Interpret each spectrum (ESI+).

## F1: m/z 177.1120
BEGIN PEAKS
(177.1120;14)
(159.0803;4)
(149.0957;7)
(149.0230;11)
(142.0773;8)
(131.0854;11)
(128.9505;13)
(121.1014;9)
(118.0863;5)
(117.0698;9)
(107.0854;9)
(107.0492;8) "C7H7O+ loss of CH10O3"
(105.0699;4)
(95.0858;4)
(95.0496;4) "C6H7O+ loss of C2H10O3"
(93.0702;13) "C7H9+ loss of CH8O4"
(91.0544;10) "C7H7+ loss of CH10O4"
(89.0601;100) "C4H9O2+ loss of C4H8O2"
(79.0546;11) "C6H7+ loss of C2H10O4"
(67.0548;8) "C5H7+"
(55.9350;5)
(55.0185;5) "C3H3O+"
END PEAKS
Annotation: Ion formula C8H17O4+; adduct and structure open. (p = 0.97). Elutes at 2.0 min.

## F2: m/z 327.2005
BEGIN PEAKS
(327.2004;8) "C14H31O8+ precursor"
(177.1118;11)
(133.0858;52)
(89.0600;100) "C4H9O2+"
(87.0444;3)
END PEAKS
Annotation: Ion formula C14H31O8+; adduct and structure open. Likely class: Organooxygen compounds. (p = 1.00). Elutes at 2.1 min.

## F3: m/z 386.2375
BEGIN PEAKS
(351.2011;2)
(219.1228;2)
(177.1122;3)
(175.0962;7) "C8H15O4+"
(157.0857;2)
(134.0891;3)
(133.0858;15)
(131.0703;13) "C6H11O3+"
(113.0598;8) "C6H9O2+"
(104.0425;9)
(103.0392;25) "C4H7O3+"
(95.0494;2)
(90.0633;5)
(89.0601;33) "C4H9O2+"
(88.0478;2)
(87.0444;100) "C4H7O2+"
(73.0653;3)
(73.0289;3)
(69.0341;3)
(60.0563;9)
(59.0498;6) "C3H7O+"
END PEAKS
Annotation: Likely formula C16H32O9 ([M+NH4]+, ion C16H36NO9+). (p = 0.93). Elutes at 2.1 min.
Possible structures for C16H32O9 [M+NH4]+ (probability): CCOC(=O)COCCOCCOCCOCCOCCOCCO (11%); OCCOCCOCCOC=COCCOCCOCCOCCO (in silico) (3%); other (86%)

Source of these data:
Mass spectrometer: q-exactive plus
Study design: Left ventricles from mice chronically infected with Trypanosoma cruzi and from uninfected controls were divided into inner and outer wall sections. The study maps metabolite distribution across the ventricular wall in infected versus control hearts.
This injection: run type: pooled QC
Study: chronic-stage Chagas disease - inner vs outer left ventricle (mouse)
